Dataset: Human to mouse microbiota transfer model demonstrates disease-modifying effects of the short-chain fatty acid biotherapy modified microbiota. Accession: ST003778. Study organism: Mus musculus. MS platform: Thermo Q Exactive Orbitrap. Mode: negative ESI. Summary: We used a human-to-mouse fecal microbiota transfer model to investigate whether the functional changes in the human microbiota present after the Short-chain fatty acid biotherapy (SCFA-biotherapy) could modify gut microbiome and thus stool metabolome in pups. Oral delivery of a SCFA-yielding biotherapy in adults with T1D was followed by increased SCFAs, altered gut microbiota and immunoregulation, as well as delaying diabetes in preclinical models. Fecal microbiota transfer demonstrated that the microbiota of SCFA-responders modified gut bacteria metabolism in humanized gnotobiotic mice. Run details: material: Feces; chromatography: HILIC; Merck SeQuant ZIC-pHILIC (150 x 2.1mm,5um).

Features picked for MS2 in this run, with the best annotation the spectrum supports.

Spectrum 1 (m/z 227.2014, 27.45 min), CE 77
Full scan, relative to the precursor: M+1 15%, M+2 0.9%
81.0343;34 [C5H5O-]
82.0376;26
83.0500;120 [C5H7O-]
84.0534;76
92.0645;14
125.0718;7
188.9390;7
208.1539;23
209.1911;9 [C14H25O- (loss of H2O)]
227.2014;999 [C14H27O2- precursor]
Assignment: C14H27O2-; most likely C14H28O2 as [M-H]-. No structure assigned.

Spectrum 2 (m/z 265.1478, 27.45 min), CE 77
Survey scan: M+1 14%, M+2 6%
79.9571;281
95.9522;49
96.9600;999 [HO4S-]
265.1473;233 [C12H25O4S- precursor]
Assignment: [M-H]- of C12H26O4S: Dodecyl sulfate, CCCCCCCCCCCCOS(=O)(=O)O, or an isomer much like it.
Possible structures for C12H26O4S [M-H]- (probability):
  0.91 Dodecyl sulfate, CCCCCCCCCCCCOS(=O)(=O)O
  0.09 other

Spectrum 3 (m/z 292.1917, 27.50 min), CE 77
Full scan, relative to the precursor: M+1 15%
79.9572;83
96.9599;154
177.0918;446 [C11H13O2-]
192.1150;69
218.0946;162 [C13H14O3-•]
220.1467;597 [C14H20O2-•]
221.1544;804 [C14H21O2- (loss of C3H5NO)]
235.1208;999 [C13H17NO3-•]
236.1046;297
236.1248;172
Assignment: C17H26NO3-; most likely C17H27NO3 as [M-H]-. No structure assigned.

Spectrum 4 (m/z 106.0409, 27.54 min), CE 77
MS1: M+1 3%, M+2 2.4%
64.0058;37
64.0188;137 [C4H2N- (loss of CH2N2)]
65.0142;524 [C3HN2- (loss of C2H3N)]
66.0094;95
92.0667;41
106.0409;999 [C5H4N3- precursor]
Assignment: C5H4N3-; most likely C5H5N3 as [M-H]-. No structure assigned.

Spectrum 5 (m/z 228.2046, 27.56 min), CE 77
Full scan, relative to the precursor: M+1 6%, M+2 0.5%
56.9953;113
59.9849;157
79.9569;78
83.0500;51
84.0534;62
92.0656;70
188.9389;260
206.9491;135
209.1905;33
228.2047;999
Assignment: Not annotated.

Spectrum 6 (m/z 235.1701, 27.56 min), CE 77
148.0527;76
177.0919;622 [C11H13O2- (loss of C4H10)]
178.0963;83
205.1230;136 [C13H17O2- (loss of C2H6)]
217.0863;54
217.1101;51
218.0944;164
220.0999;79
220.1466;999 [C14H20O2-•]
221.1501;192
Assignment: C15H23O2-; most likely C15H24O2 as [M-H]-. No structure assigned.
Possible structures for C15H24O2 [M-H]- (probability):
  0.07 2,6-di-tert-butyl-4-methoxyphenol, COc1cc(C(C)(C)C)c(O)c(C(C)(C)C)c1
  0.06 2,5-Di-tert-butyl-4-methoxyphenol, COc1cc(C(C)(C)C)c(O)cc1C(C)(C)C
  0.04 2,3-dibutyl-4-methoxyphenol, CCCCc1c(O)ccc(OC)c1CCCC
  0.03 2,5-dibutyl-4-methoxyphenol, CCCCc1cc(OC)c(CCCC)cc1O
  0.80 other

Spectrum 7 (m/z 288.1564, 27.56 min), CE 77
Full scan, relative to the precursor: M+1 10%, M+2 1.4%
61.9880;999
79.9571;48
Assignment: The ion is C12H22N3O5-.

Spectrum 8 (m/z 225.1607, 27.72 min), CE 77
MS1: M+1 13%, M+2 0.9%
81.0343;297 [C5H5O-]
83.0500;999 [C5H7O-]
84.0533;46
125.0717;47 [C6H9N2O-]
207.1500;121 [C12H19N2O- (loss of H2O)]
225.1606;419 [C12H21N2O2- precursor]
Assignment: The ion is C12H21N2O2-.
